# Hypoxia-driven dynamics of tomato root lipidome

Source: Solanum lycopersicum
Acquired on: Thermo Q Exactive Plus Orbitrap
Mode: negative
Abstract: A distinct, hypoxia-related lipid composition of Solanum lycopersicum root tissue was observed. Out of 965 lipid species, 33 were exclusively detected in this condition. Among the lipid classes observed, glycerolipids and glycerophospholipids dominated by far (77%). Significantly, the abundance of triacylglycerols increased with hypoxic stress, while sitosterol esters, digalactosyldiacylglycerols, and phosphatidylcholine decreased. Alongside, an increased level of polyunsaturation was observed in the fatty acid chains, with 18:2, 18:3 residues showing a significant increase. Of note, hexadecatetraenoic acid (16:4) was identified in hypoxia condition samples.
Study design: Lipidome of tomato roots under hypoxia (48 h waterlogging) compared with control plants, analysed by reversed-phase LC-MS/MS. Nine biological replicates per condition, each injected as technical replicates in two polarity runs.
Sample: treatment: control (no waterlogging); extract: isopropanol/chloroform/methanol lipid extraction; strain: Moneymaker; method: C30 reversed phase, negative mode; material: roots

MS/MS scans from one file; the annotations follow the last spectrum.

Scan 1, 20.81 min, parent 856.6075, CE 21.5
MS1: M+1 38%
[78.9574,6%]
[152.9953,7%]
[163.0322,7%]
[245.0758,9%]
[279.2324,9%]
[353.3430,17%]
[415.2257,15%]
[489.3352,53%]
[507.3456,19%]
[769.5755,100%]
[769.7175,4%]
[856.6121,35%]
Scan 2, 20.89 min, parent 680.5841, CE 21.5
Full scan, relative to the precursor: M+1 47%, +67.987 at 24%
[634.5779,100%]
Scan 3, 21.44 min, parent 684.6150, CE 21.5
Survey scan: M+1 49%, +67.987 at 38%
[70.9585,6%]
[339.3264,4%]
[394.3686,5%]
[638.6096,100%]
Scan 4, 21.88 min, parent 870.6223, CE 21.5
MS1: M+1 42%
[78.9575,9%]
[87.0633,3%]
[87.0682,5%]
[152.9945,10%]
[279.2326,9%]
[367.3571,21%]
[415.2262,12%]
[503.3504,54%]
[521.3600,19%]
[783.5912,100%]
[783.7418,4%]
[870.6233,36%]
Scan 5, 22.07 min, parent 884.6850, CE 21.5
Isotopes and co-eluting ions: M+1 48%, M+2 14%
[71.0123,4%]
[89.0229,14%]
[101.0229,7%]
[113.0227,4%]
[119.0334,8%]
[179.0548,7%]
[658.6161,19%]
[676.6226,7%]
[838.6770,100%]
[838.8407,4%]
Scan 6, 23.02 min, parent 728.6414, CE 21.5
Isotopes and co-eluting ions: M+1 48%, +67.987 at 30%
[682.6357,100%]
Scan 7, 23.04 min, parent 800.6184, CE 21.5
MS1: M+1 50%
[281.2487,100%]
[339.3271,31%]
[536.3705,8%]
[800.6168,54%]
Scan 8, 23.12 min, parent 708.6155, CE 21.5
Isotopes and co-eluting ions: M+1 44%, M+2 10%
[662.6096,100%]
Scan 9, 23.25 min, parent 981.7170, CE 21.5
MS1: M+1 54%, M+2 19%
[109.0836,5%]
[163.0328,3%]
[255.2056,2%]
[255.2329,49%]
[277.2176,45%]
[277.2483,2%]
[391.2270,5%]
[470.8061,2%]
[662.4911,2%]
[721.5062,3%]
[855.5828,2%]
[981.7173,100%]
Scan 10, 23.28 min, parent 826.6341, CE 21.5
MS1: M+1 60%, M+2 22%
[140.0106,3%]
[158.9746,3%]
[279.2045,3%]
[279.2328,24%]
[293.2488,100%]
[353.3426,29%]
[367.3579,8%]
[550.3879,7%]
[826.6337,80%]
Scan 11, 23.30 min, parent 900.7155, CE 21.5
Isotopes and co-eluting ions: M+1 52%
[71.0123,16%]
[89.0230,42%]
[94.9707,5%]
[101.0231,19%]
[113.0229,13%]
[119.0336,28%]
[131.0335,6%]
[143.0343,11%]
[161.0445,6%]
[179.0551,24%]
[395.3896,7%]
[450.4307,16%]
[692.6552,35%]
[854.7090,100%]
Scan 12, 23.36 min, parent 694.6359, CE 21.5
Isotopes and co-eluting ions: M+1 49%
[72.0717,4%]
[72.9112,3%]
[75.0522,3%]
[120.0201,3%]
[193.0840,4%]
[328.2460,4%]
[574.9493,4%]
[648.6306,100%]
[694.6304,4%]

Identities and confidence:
1 (856.6075): Ion C47H87NO10P-, likely [M-H]- of C47H88NO10P; structure open. Likely class: Glycerophospholipids.
Peak formulas, by exact mass: 152.9953 = C3H6O5P- | 279.2324 = C18H31O2- | 353.3430 = C23H45O2- | 415.2257 = C21H36O6P- | 489.3352 = C26H50O6P- | 507.3456 = C26H52O7P- | 769.5755 = C44H82O8P- loss of C3H5NO2 | 856.6121 = precursor
2 (680.5841): Ion formula C41H78NO6-; adduct and structure open.
Peak formulas, by exact mass: 634.5779 = C40H76NO4- loss of CH2O2
3 (684.6150): Ion formula C41H82NO6-; adduct and structure open. Likely class: Sphingolipids.
Peak formulas, by exact mass: 394.3686 = C25H48NO2- | 638.6096 = C40H80NO4- loss of CH2O2
4 (870.6223): Level 3: PS 18:2_24:0 | C48H90NO10P | [M-H]-.
Peak formulas, by exact mass: 279.2326 = C18H31O2- | 367.3571 = C24H47O2- | 415.2262 = C21H36O6P- | 503.3504 = C27H52O6P- | 521.3600 = C27H54O7P- | 783.5912 = C45H84O8P- loss of C3H5NO2 | 870.6233 = precursor
5 (884.6850): Ion formula C50H94NO11-; adduct and structure open. Likely class: Sphingolipids. Estimated probability 0.97.
Peak formulas, by exact mass: 658.6161 = C43H80NO3- | 838.6770 = C49H92NO9- loss of CH2O2
6 (728.6414): Ion formula C43H86NO7-; adduct and structure open. Likely class: Sphingolipids.
Peak formulas, by exact mass: 682.6357 = C42H84NO5- loss of CH2O2
7 (800.6184): Level 3: PE 18:1_22:0 | C45H88NO8P | [M-H]-.
Peak formulas, by exact mass: 281.2487 = C18H33O2- | 339.3271 = C22H43O2- | 536.3705 = C27H55NO7P- | 800.6168 = precursor
8 (708.6155): Ion formula C43H82NO6-; adduct and structure open.
Peak formulas, by exact mass: 662.6096 = C42H80NO4- loss of CH2O2
9 (981.7170): Ion C56H102O11P-, likely [M-H]- of C56H103O11P; structure open. Likely class: Glycerophospholipids. Estimated probability 0.95.
Structure candidates for C56H103O11P [M-H]-, most likely first: CCC=CCC=CCC=CCCCCCCCC(=O)OCC(COP(=O)(O)OCC(CO)OC(=O)CCCCCCCCCCCCCCC)OC(=O)CCCCCCCCCCCCCCC 0.13 | CCC=CCC=CCC=CCCCCCCCC(=O)OC(COC(=O)CCCCCCCCCCCCCCC)COP(=O)(O)OCC(CO)OC(=O)CCCCCCCCCCCCCCC 0.12 | other 0.75
Peak formulas, by exact mass: 255.2329 = C16H31O2- | 277.2176 = C18H29O2- | 391.2270 = C26H31O3- | 981.7173 = precursor
10 (826.6341): [M-H]- of PE 19:2_23:0, C47H90NO8P (rule-based lipid annotation).
Peak formulas, by exact mass: 279.2328 = C18H31O2- | 293.2488 = C19H33O2- | 353.3426 = C23H45O2- | 367.3579 = C24H47O2- | 550.3879 = C28H57NO7P- | 826.6337 = precursor
11 (900.7155): Ion formula C51H98NO11-; adduct and structure open. Estimated probability 0.96.
Peak formulas, by exact mass: 143.0343 = C6H7O4- | 179.0551 = C6H11O6- | 395.3896 = C26H51O2- | 450.4307 = C29H56NO2- | 692.6552 = C44H86NO4- | 854.7090 = C50H96NO9- loss of CH2O2
12 (694.6359): Ion formula C43H84NO5-; adduct and structure open. Likely class: Sphingolipids.
Peak formulas, by exact mass: 648.6306 = C42H82NO3- loss of CH2O2 | 694.6304 = precursor
